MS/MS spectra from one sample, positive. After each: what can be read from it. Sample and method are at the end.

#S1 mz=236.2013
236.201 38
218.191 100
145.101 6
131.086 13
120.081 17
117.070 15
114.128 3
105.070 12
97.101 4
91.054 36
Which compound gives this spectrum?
Ion C15H26NO+, likely [M+H]+ of C15H25NO; structure open. Likely class: Benzene and substituted derivatives. Retention 358 s.
Ranked candidates for C15H25NO [M+H]+: 2-amino-1-phenylnonan-3-ol, CCCCCCC(O)C(N)Cc1ccccc1 (0.12); 2-amino-7-methyl-1-phenyloctan-3-ol, CC(C)CCCC(O)C(N)Cc1ccccc1 (0.04); none of these (0.84)
Fragment ions: 91.054: C7H7+; 97.101: C7H13+; 105.070: C8H9+; 117.070: C9H9+; 120.081: C8H10N+; 218.191: C15H24N+ (loss of H2O); 236.201: C15H26NO+ (precursor)

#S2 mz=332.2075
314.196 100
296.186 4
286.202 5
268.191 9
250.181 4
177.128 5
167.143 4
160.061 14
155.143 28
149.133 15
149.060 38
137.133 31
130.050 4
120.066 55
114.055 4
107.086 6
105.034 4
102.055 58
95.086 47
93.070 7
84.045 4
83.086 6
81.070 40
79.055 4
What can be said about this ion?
Ion C16H30NO6+, likely [M+H]+ of C16H29NO6; structure open. Likely class: Carboxylic acids and derivatives. Retention 384 s.
Fragment ions: 81.070: C6H9+; 83.086: C6H11+; 93.070: C7H9+; 95.086: C7H11+; 102.055: C4H8NO2+; 107.086: C8H11+; 114.055: C5H8NO2+; 120.066: C4H10NO3+; 137.133: C10H17+; 149.060: C9H9O2+; 149.133: C11H17+; 155.143: C10H19O+; 160.061: C6H10NO4+; 167.143: C11H19O+; 177.128: C12H17O+; 250.181: C15H24NO2+ (loss of CH6O4); 268.191: C15H26NO3+ (loss of CH2O2 + H2O); 286.202: C15H28NO4+ (loss of CH2O2); 296.186: C16H26NO4+ (loss of 2 H2O); 314.196: C16H28NO5+ (loss of H2O)

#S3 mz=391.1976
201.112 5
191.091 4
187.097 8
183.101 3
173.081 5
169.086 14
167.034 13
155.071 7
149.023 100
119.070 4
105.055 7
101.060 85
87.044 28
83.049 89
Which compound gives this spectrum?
Ion C18H31O9+, likely [M+H]+ of C18H30O9; structure open. Likely class: Carboxylic acids and derivatives. Retention 381 s.
Fragment ions: 83.049: C5H7O+; 87.044: C4H7O2+; 101.060: C5H9O2+; 105.055: C4H9O3+; 119.070: C5H11O3+; 149.023: C8H5O3+; 155.071: C8H11O3+; 167.034: C8H7O4+; 169.086: C9H13O3+; 173.081: C8H13O4+; 187.097: C9H15O4+; 201.112: C10H17O4+

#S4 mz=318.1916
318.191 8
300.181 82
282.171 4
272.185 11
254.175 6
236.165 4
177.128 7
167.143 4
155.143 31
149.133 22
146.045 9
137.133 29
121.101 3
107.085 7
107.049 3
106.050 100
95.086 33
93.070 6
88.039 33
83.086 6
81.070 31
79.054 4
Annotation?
Ion C15H28NO6+, likely [M+H]+ of C15H27NO6; structure open. Likely class: Carboxylic acids and derivatives. Retention 371 s.
Fragment ions: 79.054: C6H7+; 81.070: C6H9+; 83.086: C6H11+; 88.039: C3H6NO2+; 93.070: C7H9+; 95.086: C7H11+; 106.050: C3H8NO3+; 107.085: C8H11+; 137.133: C10H17+; 146.045: C5H8NO4+; 149.133: C11H17+; 155.143: C10H19O+; 167.143: C11H19O+; 177.128: C12H17O+; 254.175: C14H24NO3+ (loss of CH2O2 + H2O); 272.185: C14H26NO4+ (loss of CH2O2); 282.171: C15H24NO4+ (loss of 2 H2O); 300.181: C15H26NO5+ (loss of H2O); 318.191: C15H28NO6+ (precursor)

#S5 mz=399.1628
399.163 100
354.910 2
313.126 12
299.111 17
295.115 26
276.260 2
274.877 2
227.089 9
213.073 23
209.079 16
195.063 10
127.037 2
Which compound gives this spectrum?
Ion C17H28NaO9+, likely [M+Na]+ of C17H28O9; structure open. Likely class: Carboxylic acids and derivatives. Retention 351 s.
Ranked candidates for C17H28O9 [M+Na]+: COC(=O)CC(C)OC(=O)CC(C)OC(=O)CC(C)OC(=O)CC(C)O (in silico) (0.20); none of these (0.80)
Fragment ions: 127.037: C4H8NaO3+; 195.063: C8H12NaO4+; 209.079: C9H14NaO4+; 213.073: C8H14NaO5+; 227.089: C9H16NaO5+; 295.115: C13H20NaO6+; 299.111: C12H20NaO7+; 313.126: C13H22NaO7+ (loss of C4H6O2); 399.163: C17H28NaO9+ (precursor)

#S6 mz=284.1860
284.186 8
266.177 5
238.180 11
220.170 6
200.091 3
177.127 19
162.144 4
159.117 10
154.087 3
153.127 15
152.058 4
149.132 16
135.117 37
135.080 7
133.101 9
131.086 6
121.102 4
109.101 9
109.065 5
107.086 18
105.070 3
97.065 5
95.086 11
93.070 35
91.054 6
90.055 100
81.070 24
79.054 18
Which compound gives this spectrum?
Ion formula C15H26NO4+; adduct and structure open. Likely class: Carboxylic acids and derivatives. Retention 391 s.
Fragment ions: 79.054: C6H7+; 81.070: C6H9+; 90.055: C3H8NO2+; 91.054: C7H7+; 93.070: C7H9+; 95.086: C7H11+; 97.065: C6H9O+; 107.086: C8H11+; 109.065: C7H9O+; 109.101: C8H13+; 131.086: C10H11+; 133.101: C10H13+; 135.080: C9H11O+; 135.117: C10H15+; 149.132: C11H17+; 153.127: C10H17O+; 159.117: C12H15+; 177.127: C12H17O+; 220.170: C14H22NO+ (loss of CH2O2 + H2O); 238.180: C14H24NO2+ (loss of CH2O2); 284.186: C15H26NO4+ (precursor)

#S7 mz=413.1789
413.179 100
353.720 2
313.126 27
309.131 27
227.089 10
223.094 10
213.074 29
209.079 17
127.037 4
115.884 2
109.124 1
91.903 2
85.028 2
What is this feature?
Ion C18H30NaO9+, likely [M+Na]+ of C18H30O9; structure open. Retention 381 s.
Ranked candidates for C18H30O9 [M+Na]+: CCOC(=O)CC(C)OC(=O)CC(C)OC(=O)CC(C)OC(=O)CC(C)O (in silico) (0.19); none of these (0.81)
Fragment ions: 85.028: C4H5O2+; 127.037: C4H8NaO3+; 209.079: C9H14NaO4+; 213.074: C8H14NaO5+; 223.094: C10H16NaO4+; 227.089: C9H16NaO5+; 309.131: C14H22NaO6+; 313.126: C13H22NaO7+; 413.179: C18H30NaO9+ (precursor)

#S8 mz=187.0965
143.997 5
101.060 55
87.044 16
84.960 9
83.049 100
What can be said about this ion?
Ion formula C9H15O4+; adduct and structure open. Retention 332 s.
Fragment ions: 83.049: C5H7O+; 87.044: C4H7O2+; 101.060: C5H9O2+ (loss of C4H6O2)

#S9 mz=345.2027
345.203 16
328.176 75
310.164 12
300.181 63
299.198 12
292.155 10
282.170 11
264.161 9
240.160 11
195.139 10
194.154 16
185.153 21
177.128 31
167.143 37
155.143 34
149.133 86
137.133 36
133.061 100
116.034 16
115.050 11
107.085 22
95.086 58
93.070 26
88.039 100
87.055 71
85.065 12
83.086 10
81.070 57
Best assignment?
Ion C16H29N2O6+, likely [M+H]+ of C16H28N2O6; structure open. Likely class: Carboxylic acids and derivatives. Retention 359 s.
Fragment ions: 81.070: C6H9+; 83.086: C6H11+; 85.065: C5H9O+; 87.055: C3H7N2O+; 88.039: C3H6NO2+; 93.070: C7H9+; 95.086: C7H11+; 107.085: C8H11+; 115.050: C4H7N2O2+; 116.034: C4H6NO3+; 133.061: C4H9N2O3+; 137.133: C10H17+; 149.133: C11H17+; 155.143: C10H19O+; 167.143: C11H19O+; 177.128: C12H17O+; 185.153: C11H21O2+; 194.154: C12H20NO+; 195.139: C12H19O2+; 240.160: C13H22NO3+; 264.161: C15H22NO3+ (loss of CH7NO3); 282.170: C15H24NO4+ (loss of CH5NO2); 292.155: C16H22NO4+ (loss of 2 H2O + NH3); 299.198: C15H27N2O4+ (loss of CH2O2); 300.181: C15H26NO5+ (loss of CH3NO); 310.164: C16H24NO5+ (loss of H2O + NH3); 328.176: C16H26NO6+ (loss of NH3); 345.203: C16H29N2O6+ (precursor)

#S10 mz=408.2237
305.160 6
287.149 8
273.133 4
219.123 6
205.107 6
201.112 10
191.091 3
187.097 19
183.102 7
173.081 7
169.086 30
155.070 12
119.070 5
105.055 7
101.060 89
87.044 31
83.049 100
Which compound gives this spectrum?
Ion C18H34NO9+, likely [M+NH4]+ of C18H30O9; structure open. Likely class: Carboxylic acids and derivatives. Retention 381 s.
Fragment ions: 83.049: C5H7O+; 87.044: C4H7O2+; 101.060: C5H9O2+; 105.055: C4H9O3+; 119.070: C5H11O3+; 155.070: C8H11O3+; 169.086: C9H13O3+; 173.081: C8H13O4+; 183.102: C10H15O3+; 187.097: C9H15O4+; 201.112: C10H17O4+; 205.107: C9H17O5+; 219.123: C10H19O5+; 273.133: C13H21O6+; 287.149: C14H23O6+; 305.160: C14H25O7+

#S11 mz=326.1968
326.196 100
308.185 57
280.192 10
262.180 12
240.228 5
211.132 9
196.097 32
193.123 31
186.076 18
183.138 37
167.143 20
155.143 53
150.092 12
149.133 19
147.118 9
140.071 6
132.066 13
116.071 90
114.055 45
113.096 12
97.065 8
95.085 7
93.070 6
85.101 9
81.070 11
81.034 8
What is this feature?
Ion formula C17H28NO5+; adduct and structure open. Likely class: Carboxylic acids and derivatives. Retention 360 s.
Fragment ions: 81.034: C5H5O+; 81.070: C6H9+; 85.101: C6H13+; 93.070: C7H9+; 95.085: C7H11+; 97.065: C6H9O+; 113.096: C7H13O+; 114.055: C5H8NO2+; 116.071: C5H10NO2+; 132.066: C5H10NO3+; 140.071: C7H10NO2+; 147.118: C11H15+; 149.133: C11H17+; 150.092: C9H12NO+; 155.143: C10H19O+; 167.143: C11H19O+; 183.138: C11H19O2+; 186.076: C8H12NO4+; 193.123: C12H17O2+; 196.097: C10H14NO3+; 262.180: C16H24NO2+ (loss of CH2O2 + H2O); 280.192: C16H26NO3+ (loss of CH2O2); 308.185: C17H26NO4+ (loss of H2O); 326.196: C17H28NO5+ (precursor)

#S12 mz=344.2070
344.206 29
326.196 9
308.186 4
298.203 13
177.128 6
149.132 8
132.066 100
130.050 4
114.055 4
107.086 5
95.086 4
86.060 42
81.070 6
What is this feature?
Ion C17H30NO6+, likely [M+H]+ of C17H29NO6; structure open. Likely class: Carboxylic acids and derivatives. Retention 368 s.
Fragment ions: 81.070: C6H9+; 86.060: C4H8NO+; 95.086: C7H11+; 107.086: C8H11+; 114.055: C5H8NO2+; 132.066: C5H10NO3+; 149.132: C11H17+; 177.128: C12H17O+; 298.203: C16H28NO4+ (loss of CH2O2); 308.186: C17H26NO4+ (loss of 2 H2O); 326.196: C17H28NO5+ (loss of H2O); 344.206: C17H30NO6+ (precursor)

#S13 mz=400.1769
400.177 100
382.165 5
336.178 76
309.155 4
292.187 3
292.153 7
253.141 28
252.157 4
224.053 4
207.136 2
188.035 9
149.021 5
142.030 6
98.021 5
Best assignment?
Ion C17H31NNaO6S+, likely [M+Na]+ of C17H31NO6S; structure open. Likely class: Carboxylic acids and derivatives. Retention 362 s.
Fragment ions: 98.021: C2H5NNaO2+; 149.021: C6H6NaO3+; 224.053: C8H11NNaO5+; 252.157: C12H23NNaO3+; 253.141: C12H22NaO4+; 292.153: C14H23NNaO4+; 336.178: C16H27NNaO5+ (loss of CH4OS); 382.165: C17H29NNaO5S+ (loss of H2O); 400.177: C17H31NNaO6S+ (precursor)

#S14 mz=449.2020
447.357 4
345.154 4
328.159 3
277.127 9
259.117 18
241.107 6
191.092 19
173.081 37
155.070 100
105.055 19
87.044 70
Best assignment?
Ion formula C20H33O11+; adduct and structure open. Likely class: Carboxylic acids and derivatives. Retention 369 s.
Fragment ions: 87.044: C4H7O2+; 105.055: C4H9O3+; 155.070: C8H11O3+; 173.081: C8H13O4+; 191.092: C8H15O5+; 241.107: C12H17O5+; 259.117: C12H19O6+; 277.127: C12H21O7+; 345.154: C16H25O8+

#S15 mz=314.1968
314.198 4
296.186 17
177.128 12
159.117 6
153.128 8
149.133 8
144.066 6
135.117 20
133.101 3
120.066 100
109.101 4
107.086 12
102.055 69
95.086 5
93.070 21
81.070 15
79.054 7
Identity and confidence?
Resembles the [M+H]+ spectrum of FA 11:1 amide of threonine (m/z 286.2013); the precursor differs by +CO. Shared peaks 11, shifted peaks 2. Formula C16H27NO5, [M+H]+. Treat the relationship as a lead only. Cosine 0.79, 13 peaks. Retention 370 s.
Fragment ions: 79.054: C6H7+; 81.070: C6H9+; 93.070: C7H9+; 95.086: C7H11+; 102.055: C4H8NO2+; 107.086: C8H11+; 109.101: C8H13+; 120.066: C4H10NO3+; 149.133: C11H17+; 177.128: C12H17O+; 296.186: C16H26NO4+ (loss of H2O); 314.198: C16H28NO5+ (precursor)

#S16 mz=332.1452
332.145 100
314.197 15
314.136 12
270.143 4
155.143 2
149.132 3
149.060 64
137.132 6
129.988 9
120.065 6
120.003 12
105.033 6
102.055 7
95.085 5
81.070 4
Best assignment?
Formula only (level 4): C13H21N3O7, [M+H]+. Retention 389 s.
Fragment ions: 81.070: C6H9+; 95.085: C7H11+; 102.055: C4H8NO2+; 105.033: C7H5O+; 120.065: C4H10NO3+; 137.132: C10H17+; 149.060: C9H9O2+; 149.132: C11H17+; 314.136: C13H20N3O6+ (loss of H2O); 332.145: C13H22N3O7+ (precursor)

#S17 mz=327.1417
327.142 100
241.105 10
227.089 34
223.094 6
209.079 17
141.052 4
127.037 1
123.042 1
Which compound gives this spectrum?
Ion C14H24NaO7+, likely [M+Na]+ of C14H24O7; structure open. Retention 332 s.
Fragment ions: 123.042: C5H8NaO2+; 141.052: C5H10NaO3+; 209.079: C9H14NaO4+; 223.094: C10H16NaO4+; 227.089: C9H16NaO5+; 241.105: C10H18NaO5+ (loss of C4H6O2); 327.142: C14H24NaO7+ (precursor)

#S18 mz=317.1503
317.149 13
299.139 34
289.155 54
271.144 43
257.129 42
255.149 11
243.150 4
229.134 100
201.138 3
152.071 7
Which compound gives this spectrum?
Ion C17H21N2O4+, likely [M+H]+ of C17H20N2O4; structure open. Likely class: Tetrapyrroles and derivatives. Retention 374 s.
Ranked candidates for C17H20N2O4 [M+H]+: CCC1=C(C)C(=O)NC1=Cc1[nH]c(C=O)c(CCC(=O)O)c1C (in silico) (0.11); CCC1=C(C)C(=Cc2[nH]c(C=O)c(CCC(=O)O)c2C)NC1=O (in silico) (0.05); none of these (0.84)
Fragment ions: 152.071: C8H10NO2+; 229.134: C14H17N2O+ (loss of C3H4O3); 255.149: C16H19N2O+ (loss of CH2O3); 257.129: C15H17N2O2+ (loss of C2H4O2); 271.144: C16H19N2O2+ (loss of CH2O2); 289.155: C16H21N2O3+ (loss of CO); 299.139: C17H19N2O3+ (loss of H2O); 317.149: C17H21N2O4+ (precursor)

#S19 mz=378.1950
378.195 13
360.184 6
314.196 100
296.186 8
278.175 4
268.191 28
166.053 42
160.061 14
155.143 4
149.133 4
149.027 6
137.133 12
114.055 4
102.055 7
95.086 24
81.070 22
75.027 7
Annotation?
Ion C17H32NO6S+, likely [M+H]+ of C17H31NO6S; structure open. Likely class: Carboxylic acids and derivatives. Retention 362 s.
Fragment ions: 75.027: C3H7S+; 81.070: C6H9+; 95.086: C7H11+; 102.055: C4H8NO2+; 114.055: C5H8NO2+; 137.133: C10H17+; 149.027: C5H9O3S+; 149.133: C11H17+; 155.143: C10H19O+; 160.061: C6H10NO4+; 166.053: C5H12NO3S+; 268.191: C15H26NO3+; 278.175: C16H24NO3+; 296.186: C16H26NO4+ (loss of CH6O2S); 314.196: C16H28NO5+ (loss of CH4OS); 360.184: C17H30NO5S+ (loss of H2O); 378.195: C17H32NO6S+ (precursor)

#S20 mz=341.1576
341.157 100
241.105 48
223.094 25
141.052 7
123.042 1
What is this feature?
Ion C15H26NaO7+, likely [M+Na]+ of C15H26O7; structure open. Retention 367 s.
Fragment ions: 141.052: C5H10NaO3+; 223.094: C10H16NaO4+; 241.105: C10H18NaO5+; 341.157: C15H26NaO7+ (precursor)

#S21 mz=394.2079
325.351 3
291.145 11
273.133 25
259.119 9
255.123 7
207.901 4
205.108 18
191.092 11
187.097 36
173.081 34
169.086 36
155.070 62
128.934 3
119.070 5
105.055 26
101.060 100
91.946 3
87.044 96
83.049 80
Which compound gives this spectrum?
Ion C17H32NO9+, likely [M+NH4]+ of C17H28O9; structure open. Likely class: Carboxylic acids and derivatives. Retention 349 s.
Ranked candidates for C17H28O9 [M+NH4]+: CCC(O)CC(=O)OC(C)CC(=O)OC(C)CC(=O)OC(C)CC(=O)O (in silico) (0.09); COC(=O)CC(C)OC(=O)CC(C)OC(=O)CC(C)OC(=O)CC(C)O (in silico) (0.03); none of these (0.88)
Fragment ions: 83.049: C5H7O+; 87.044: C4H7O2+; 101.060: C5H9O2+; 105.055: C4H9O3+; 119.070: C5H11O3+; 155.070: C8H11O3+; 169.086: C9H13O3+; 173.081: C8H13O4+; 187.097: C9H15O4+; 191.092: C8H15O5+; 205.108: C9H17O5+; 259.119: C12H19O6+; 273.133: C13H21O6+; 291.145: C13H23O7+

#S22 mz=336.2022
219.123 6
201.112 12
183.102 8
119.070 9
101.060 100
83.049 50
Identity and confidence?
Ion formula C15H30NO7+; adduct and structure open. Retention 367 s.
Fragment ions: 83.049: C5H7O+; 101.060: C5H9O2+; 119.070: C5H11O3+; 183.102: C10H15O3+; 201.112: C10H17O4+; 219.123: C10H19O5+

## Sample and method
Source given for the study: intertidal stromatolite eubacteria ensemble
MS platform: Q Exactive
Preparation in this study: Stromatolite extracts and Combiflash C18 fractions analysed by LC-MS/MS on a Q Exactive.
This injection: material: stromatolite; flag: 7; setting: intertidal pool
Title: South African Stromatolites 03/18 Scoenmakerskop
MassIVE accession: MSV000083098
